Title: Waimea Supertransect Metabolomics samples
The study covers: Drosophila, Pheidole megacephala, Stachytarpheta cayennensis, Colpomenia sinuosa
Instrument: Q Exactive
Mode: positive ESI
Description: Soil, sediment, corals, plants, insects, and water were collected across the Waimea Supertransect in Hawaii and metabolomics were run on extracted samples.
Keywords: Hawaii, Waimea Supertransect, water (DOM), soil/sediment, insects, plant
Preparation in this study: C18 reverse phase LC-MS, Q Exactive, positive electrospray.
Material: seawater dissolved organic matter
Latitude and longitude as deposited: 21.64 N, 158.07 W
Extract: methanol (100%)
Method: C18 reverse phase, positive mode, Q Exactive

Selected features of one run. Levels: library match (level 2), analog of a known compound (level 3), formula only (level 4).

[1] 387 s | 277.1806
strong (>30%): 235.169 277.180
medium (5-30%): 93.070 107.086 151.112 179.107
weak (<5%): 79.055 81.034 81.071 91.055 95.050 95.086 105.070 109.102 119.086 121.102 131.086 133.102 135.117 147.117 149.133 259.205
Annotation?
Ion formula C17H25O3+; adduct and structure open.
Peaks: 81.071 = C6H9+; 93.070 = C7H9+; 107.086 = C8H11+; 151.112 = C10H15O+; 179.107 = C11H15O2+; 235.169 = C15H23O2+; 277.180 = C17H25O3+ precursor

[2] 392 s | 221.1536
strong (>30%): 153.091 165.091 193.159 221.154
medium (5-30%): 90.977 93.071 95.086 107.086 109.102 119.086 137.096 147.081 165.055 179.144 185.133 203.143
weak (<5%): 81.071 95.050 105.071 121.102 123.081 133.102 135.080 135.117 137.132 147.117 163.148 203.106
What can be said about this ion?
Ion formula C14H21O2+; adduct and structure open.
Peaks: 81.071 = C6H9+; 93.071 = C7H9+; 95.050 = C6H7O+; 95.086 = C7H11+; 105.071 = C8H9+; 107.086 = C8H11+; 109.102 = C8H13+; 119.086 = C9H11+; 121.102 = C9H13+; 123.081 = C8H11O+; 133.102 = C10H13+; 135.080 = C9H11O+; 135.117 = C10H15+; 137.096 = C9H13O+; 137.132 = C10H17+; 147.081 = C10H11O+; 147.117 = C11H15+; 153.091 = C9H13O2+; 163.148 = C12H19+; 165.091 = C10H13O2+; 179.144 = C12H19O+; 185.133 = C14H17+; 193.159 = C13H21O+; 221.154 = C14H21O2+ precursor

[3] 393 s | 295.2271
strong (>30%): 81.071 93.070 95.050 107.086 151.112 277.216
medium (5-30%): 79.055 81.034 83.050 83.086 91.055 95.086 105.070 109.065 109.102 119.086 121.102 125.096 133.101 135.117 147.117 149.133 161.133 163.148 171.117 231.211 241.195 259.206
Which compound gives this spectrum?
Ion formula C18H31O3+; adduct and structure open. Class: Fatty Acyls.
Peaks: 79.055 = C6H7+; 81.034 = C5H5O+; 81.071 = C6H9+; 83.050 = C5H7O+; 83.086 = C6H11+; 91.055 = C7H7+; 93.070 = C7H9+; 95.050 = C6H7O+; 95.086 = C7H11+; 105.070 = C8H9+; 107.086 = C8H11+; 109.065 = C7H9O+; 109.102 = C8H13+; 119.086 = C9H11+; 121.102 = C9H13+; 125.096 = C8H13O+; 133.101 = C10H13+; 135.117 = C10H15+; 147.117 = C11H15+; 149.133 = C11H17+; 151.112 = C10H15O+; 161.133 = C12H17+; 163.148 = C12H19+; 259.206 = C18H27O+; 277.216 = C18H29O2+

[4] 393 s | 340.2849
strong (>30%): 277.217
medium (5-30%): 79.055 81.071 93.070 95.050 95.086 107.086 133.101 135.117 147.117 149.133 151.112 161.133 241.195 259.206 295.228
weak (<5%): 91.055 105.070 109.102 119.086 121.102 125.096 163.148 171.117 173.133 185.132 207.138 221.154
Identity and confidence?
Ion C20H38NO3+, likely [M+NH4]+ of C20H34O3; structure open.
Peaks: 79.055 = C6H7+; 81.071 = C6H9+; 93.070 = C7H9+; 95.050 = C6H7O+; 95.086 = C7H11+; 105.070 = C8H9+; 107.086 = C8H11+; 109.102 = C8H13+; 121.102 = C9H13+; 125.096 = C8H13O+; 133.101 = C10H13+; 135.117 = C10H15+; 147.117 = C11H15+; 149.133 = C11H17+; 151.112 = C10H15O+; 161.133 = C12H17+; 171.117 = C13H15+; 241.195 = C18H25+; 259.206 = C18H27O+; 277.217 = C18H29O2+; 295.228 = C18H31O3+

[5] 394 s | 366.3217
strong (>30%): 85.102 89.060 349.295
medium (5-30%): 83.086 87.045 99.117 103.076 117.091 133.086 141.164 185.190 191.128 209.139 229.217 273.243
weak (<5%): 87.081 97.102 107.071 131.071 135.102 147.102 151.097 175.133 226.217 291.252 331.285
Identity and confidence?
Ion C19H44NO5+, likely [M+NH4]+ of C19H40O5; structure open. Class: Organooxygen compounds.
Peaks: 83.086 = C6H11+; 85.102 = C6H13+; 87.045 = C4H7O2+; 97.102 = C7H13+; 99.117 = C7H15+; 103.076 = C5H11O2+; 117.091 = C6H13O2+; 141.164 = C10H21+; 151.097 = C6H15O4+; 185.190 = C12H25O+; 191.128 = C9H19O4+; 209.139 = C9H21O5+; 273.243 = C16H33O3+; 349.295 = C19H41O5+

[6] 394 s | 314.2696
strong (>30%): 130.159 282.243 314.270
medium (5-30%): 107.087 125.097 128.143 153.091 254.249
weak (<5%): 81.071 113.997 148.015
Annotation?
Ion C18H36NO3+, likely [M+H]+ of C18H35NO3; structure open. Class: Fatty Acyls.
Peaks: 81.071 = C6H9+; 107.087 = C8H11+; 125.097 = C8H13O+; 128.143 = C8H18N+; 130.159 = C8H20N+; 153.091 = C9H13O2+; 254.249 = C16H32NO+; 282.243 = C17H32NO2+; 314.270 = C18H36NO3+ precursor

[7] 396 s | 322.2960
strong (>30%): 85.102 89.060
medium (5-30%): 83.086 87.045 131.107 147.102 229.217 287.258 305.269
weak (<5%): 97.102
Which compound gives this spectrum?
Ion C17H40NO4+, likely [M+NH4]+ of C17H36O4; structure open. Class: Organooxygen compounds.
Peaks: 83.086 = C6H11+; 85.102 = C6H13+; 87.045 = C4H7O2+; 131.107 = C7H15O2+; 147.102 = C7H15O3+; 229.217 = C14H29O2+; 287.258 = C17H35O3+; 305.269 = C17H37O4+
Structure candidates for C17H36O4 [M+NH4]+, most likely first: 0.16 CCCCCCCCCCOCCOCCOCC(C)O (in silico); 0.84 something else

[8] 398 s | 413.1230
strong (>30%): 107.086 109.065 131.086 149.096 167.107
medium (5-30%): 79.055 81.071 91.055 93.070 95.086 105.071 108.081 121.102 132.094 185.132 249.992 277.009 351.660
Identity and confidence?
Level 4: C22H21O8+.
Peaks: 79.055 = C6H7+; 81.071 = C6H9+; 91.055 = C7H7+; 93.070 = C7H9+; 95.086 = C7H11+; 105.071 = C8H9+; 107.086 = C8H11+; 109.065 = C7H9O+; 121.102 = C9H13+; 131.086 = C10H11+; 149.096 = C10H13O+; 167.107 = C10H15O2+; 185.132 = C14H17+

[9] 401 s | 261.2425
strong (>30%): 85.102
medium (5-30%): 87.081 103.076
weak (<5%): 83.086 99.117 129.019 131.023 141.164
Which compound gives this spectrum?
Ion C15H33O3+, likely [M+H]+ of C15H32O3; structure open.
Peaks: 85.102 = C6H13+; 87.081 = C5H11O+; 99.117 = C7H15+; 103.076 = C5H11O2+
Structure candidates for C15H32O3 [M+H]+, most likely first: 0.12 CCCCCCCCCCOCCOCC(C)O (in silico); 0.88 something else

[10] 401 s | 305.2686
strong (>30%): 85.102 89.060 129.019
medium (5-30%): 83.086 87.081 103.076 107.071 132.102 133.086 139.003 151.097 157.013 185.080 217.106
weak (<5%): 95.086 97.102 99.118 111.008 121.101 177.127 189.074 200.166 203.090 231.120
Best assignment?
Ion C17H37O4+, likely [M+H]+ of C17H36O4; structure open. Class: Organooxygen compounds.
Peaks: 83.086 = C6H11+; 85.102 = C6H13+; 87.081 = C5H11O+; 97.102 = C7H13+; 103.076 = C5H11O2+; 107.071 = C4H11O3+; 151.097 = C6H15O4+
Structure candidates for C17H36O4 [M+H]+, most likely first: 0.38 2-[2-(2-undecoxyethoxy)ethoxy]ethanol, CCCCCCCCCCCOCCOCCOCCO; 0.08 2-[2-[2-(8-methyldecoxy)ethoxy]ethoxy]ethanol, CCC(C)CCCCCCCOCCOCCOCCO; 0.06 2-[2-[2-(9-methyldecoxy)ethoxy]ethoxy]ethanol, CC(C)CCCCCCCCOCCOCCOCCO; 0.48 something else

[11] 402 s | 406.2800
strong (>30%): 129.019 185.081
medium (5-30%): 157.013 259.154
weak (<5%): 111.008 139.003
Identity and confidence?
Ion C20H40NO7+, likely [M+NH4]+ of C20H36O7; structure open. Class: Carboxylic acids and derivatives.
Peaks: 111.008 = C5H3O3+; 129.019 = C5H5O4+; 157.013 = C6H5O5+; 185.081 = C9H13O4+; 259.154 = C13H23O5+
Structure candidates for C20H36O7 [M+NH4]+, most likely first: 0.28 CCCCCCOC(=O)C(O)(CC(=O)OCCCC)CC(=O)OCCCC; 0.15 CCCCCCOC(=O)CC(O)(CC(=O)OCCCC)C(=O)OCCCC (in silico); 0.04 tributyl 2-ethoxypropane-1,2,3-tricarboxylate, CCCCOC(=O)CC(CC(=O)OCCCC)(OCC)C(=O)OCCCC; 0.53 something else

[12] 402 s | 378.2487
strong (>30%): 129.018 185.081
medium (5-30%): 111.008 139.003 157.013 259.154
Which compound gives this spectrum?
[M+NH4]+, C18H32O7, CCCCOC(=O)CC(O)(CC(=O)OCCCC)C(=O)OCCCC, Tributyl citrate [level 2]. (Organic acids and derivatives > Carboxylic acids and derivatives).
Peaks: 111.008 = C5H3O3+; 129.018 = C5H5O4+; 157.013 = C6H5O5+; 185.081 = C9H13O4+; 259.154 = C13H23O5+

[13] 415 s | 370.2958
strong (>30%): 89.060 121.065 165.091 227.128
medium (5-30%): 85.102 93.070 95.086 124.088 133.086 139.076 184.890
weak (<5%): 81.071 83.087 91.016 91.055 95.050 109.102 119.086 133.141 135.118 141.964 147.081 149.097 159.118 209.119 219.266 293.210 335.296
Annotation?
Ion C21H40NO4+, likely [M+NH4]+ of C21H36O4; structure open. Class: Phenol ethers.
Peaks: 81.071 = C6H9+; 85.102 = C6H13+; 93.070 = C7H9+; 95.050 = C6H7O+; 95.086 = C7H11+; 109.102 = C8H13+; 121.065 = C8H9O+; 139.076 = C8H11O2+; 147.081 = C10H11O+; 165.091 = C10H13O2+; 227.128 = C12H19O4+
Structure candidates for C21H36O4 [M+NH4]+, most likely first: 0.29 CCCCCCC(C)(C)c1ccc(OCCOCCOCCO)cc1; 0.71 something else

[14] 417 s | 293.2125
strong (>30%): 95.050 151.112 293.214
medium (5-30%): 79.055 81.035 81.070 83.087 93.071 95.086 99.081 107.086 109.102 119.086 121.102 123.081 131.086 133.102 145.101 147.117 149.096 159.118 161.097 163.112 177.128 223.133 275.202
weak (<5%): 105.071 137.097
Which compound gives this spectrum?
Ion formula C18H29O3+; adduct and structure open. Possibly formed in the source.
Peaks: 79.055 = C6H7+; 81.035 = C5H5O+; 81.070 = C6H9+; 83.087 = C6H11+; 93.071 = C7H9+; 95.050 = C6H7O+; 95.086 = C7H11+; 99.081 = C6H11O+; 105.071 = C8H9+; 107.086 = C8H11+; 109.102 = C8H13+; 119.086 = C9H11+; 121.102 = C9H13+; 123.081 = C8H11O+; 131.086 = C10H11+; 133.102 = C10H13+; 137.097 = C9H13O+; 145.101 = C11H13+; 147.117 = C11H15+; 149.096 = C10H13O+; 151.112 = C10H15O+; 159.118 = C12H15+; 161.097 = C11H13O+; 163.112 = C11H15O+; 177.128 = C12H17O+; 275.202 = C18H27O2+; 293.214 = C18H29O3+ precursor

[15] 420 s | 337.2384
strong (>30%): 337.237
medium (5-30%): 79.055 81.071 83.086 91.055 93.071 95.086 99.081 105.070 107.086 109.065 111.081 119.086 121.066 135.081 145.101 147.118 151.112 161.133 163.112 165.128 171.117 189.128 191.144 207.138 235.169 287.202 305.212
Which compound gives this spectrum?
Ion formula C20H33O4+; adduct and structure open.
Peaks: 79.055 = C6H7+; 81.071 = C6H9+; 83.086 = C6H11+; 91.055 = C7H7+; 93.071 = C7H9+; 95.086 = C7H11+; 99.081 = C6H11O+; 105.070 = C8H9+; 107.086 = C8H11+; 109.065 = C7H9O+; 111.081 = C7H11O+; 119.086 = C9H11+; 121.066 = C8H9O+; 135.081 = C9H11O+; 145.101 = C11H13+; 147.118 = C11H15+; 151.112 = C10H15O+; 161.133 = C12H17+; 163.112 = C11H15O+; 165.128 = C11H17O+; 171.117 = C13H15+; 189.128 = C13H17O+; 191.144 = C13H19O+; 207.138 = C13H19O2+; 235.169 = C15H23O2+; 287.202 = C19H27O2+; 305.212 = C19H29O3+; 337.237 = C20H33O4+ precursor

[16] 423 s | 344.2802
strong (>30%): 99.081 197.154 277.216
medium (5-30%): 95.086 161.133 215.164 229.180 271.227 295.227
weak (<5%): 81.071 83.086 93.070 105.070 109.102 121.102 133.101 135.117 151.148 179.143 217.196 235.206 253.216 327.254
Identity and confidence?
Ion formula C19H38NO4+; adduct and structure open.
Peaks: 81.071 = C6H9+; 95.086 = C7H11+; 99.081 = C6H11O+; 121.102 = C9H13+; 161.133 = C12H17+; 197.154 = C12H21O2+; 215.164 = C12H23O3+; 229.180 = C13H25O3+; 271.227 = C16H31O3+; 277.216 = C18H29O2+; 295.227 = C18H31O3+

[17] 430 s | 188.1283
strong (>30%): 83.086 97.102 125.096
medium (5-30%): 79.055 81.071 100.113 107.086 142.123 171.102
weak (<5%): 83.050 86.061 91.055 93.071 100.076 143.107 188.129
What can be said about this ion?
Ion formula C9H18NO3+; adduct and structure open.
Peaks: 79.055 = C6H7+; 81.071 = C6H9+; 83.086 = C6H11+; 86.061 = C4H8NO+; 97.102 = C7H13+; 100.113 = C6H14N+; 107.086 = C8H11+; 125.096 = C8H13O+; 142.123 = C8H16NO+; 143.107 = C8H15O2+; 171.102 = C9H15O3+; 188.129 = C9H18NO3+ precursor

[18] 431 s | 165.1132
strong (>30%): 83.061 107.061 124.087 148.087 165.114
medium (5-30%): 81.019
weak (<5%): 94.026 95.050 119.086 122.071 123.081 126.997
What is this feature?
Ion formula C8H13N4+; adduct and structure open.
Peaks: 83.061 = C4H7N2+; 107.061 = C6H7N2+; 124.087 = C6H10N3+; 148.087 = C8H10N3+; 165.114 = C8H13N4+ precursor

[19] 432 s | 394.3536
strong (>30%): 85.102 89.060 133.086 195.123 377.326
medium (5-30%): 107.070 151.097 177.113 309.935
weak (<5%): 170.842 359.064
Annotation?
Ion C21H48NO5+, likely [M+NH4]+ of C21H44O5; structure open. Class: Organooxygen compounds.
Peaks: 85.102 = C6H13+; 107.070 = C4H11O3+; 151.097 = C6H15O4+; 195.123 = C8H19O5+
Structure candidates for C21H44O5 [M+NH4]+, most likely first: 0.13 2-[2-[2-(2-tridecoxyethoxy)ethoxy]ethoxy]ethanol, CCCCCCCCCCCCCOCCOCCOCCOCCO; 0.06 2-[2-[2-(2-tridecan-7-yloxyethoxy)ethoxy]ethoxy]ethanol, CCCCCCC(CCCCCC)OCCOCCOCCOCCO; 0.04 CCCCCCCCCCCC(C)OCCOCCOCCOCCO (in silico); 0.77 something else

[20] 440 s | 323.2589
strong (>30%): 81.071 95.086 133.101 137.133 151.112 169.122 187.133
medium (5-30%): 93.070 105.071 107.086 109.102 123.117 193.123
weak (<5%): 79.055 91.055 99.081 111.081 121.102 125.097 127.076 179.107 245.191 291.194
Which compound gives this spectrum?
Ion C20H35O3+, likely [M+H]+ of C20H34O3; structure open. Class: Prenol lipids.
Peaks: 79.055 = C6H7+; 81.071 = C6H9+; 91.055 = C7H7+; 93.070 = C7H9+; 95.086 = C7H11+; 105.071 = C8H9+; 107.086 = C8H11+; 109.102 = C8H13+; 123.117 = C9H15+; 133.101 = C10H13+; 137.133 = C10H17+; 151.112 = C10H15O+; 169.122 = C10H17O2+; 187.133 = C10H19O3+; 193.123 = C12H17O2+

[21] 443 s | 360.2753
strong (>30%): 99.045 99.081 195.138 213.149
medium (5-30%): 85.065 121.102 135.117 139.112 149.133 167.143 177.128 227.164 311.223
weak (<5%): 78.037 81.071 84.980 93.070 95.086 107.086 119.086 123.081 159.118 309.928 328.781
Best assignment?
Ion C19H38NO5+, likely [M+NH4]+ of C19H34O5; structure open.
Peaks: 81.071 = C6H9+; 85.065 = C5H9O+; 93.070 = C7H9+; 99.045 = C5H7O2+; 99.081 = C6H11O+; 121.102 = C9H13+; 135.117 = C10H15+; 139.112 = C9H15O+; 149.133 = C11H17+; 159.118 = C12H15+; 167.143 = C11H19O+; 177.128 = C12H17O+; 195.138 = C12H19O2+; 213.149 = C12H21O3+; 311.223 = C18H31O4+

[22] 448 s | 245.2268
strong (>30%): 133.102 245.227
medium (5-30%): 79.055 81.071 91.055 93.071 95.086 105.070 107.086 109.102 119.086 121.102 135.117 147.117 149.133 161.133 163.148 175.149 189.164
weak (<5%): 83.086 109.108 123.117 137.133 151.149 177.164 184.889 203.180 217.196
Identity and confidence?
Ion formula C18H29+; adduct and structure open.
Peaks: 79.055 = C6H7+; 81.071 = C6H9+; 83.086 = C6H11+; 91.055 = C7H7+; 93.071 = C7H9+; 95.086 = C7H11+; 105.070 = C8H9+; 107.086 = C8H11+; 109.102 = C8H13+; 119.086 = C9H11+; 121.102 = C9H13+; 123.117 = C9H15+; 133.102 = C10H13+; 135.117 = C10H15+; 137.133 = C10H17+; 147.117 = C11H15+; 149.133 = C11H17+; 151.149 = C11H19+; 161.133 = C12H17+; 163.148 = C12H19+; 175.149 = C13H19+; 177.164 = C13H21+; 189.164 = C14H21+; 203.180 = C15H23+; 217.196 = C16H25+; 245.227 = C18H29+ precursor
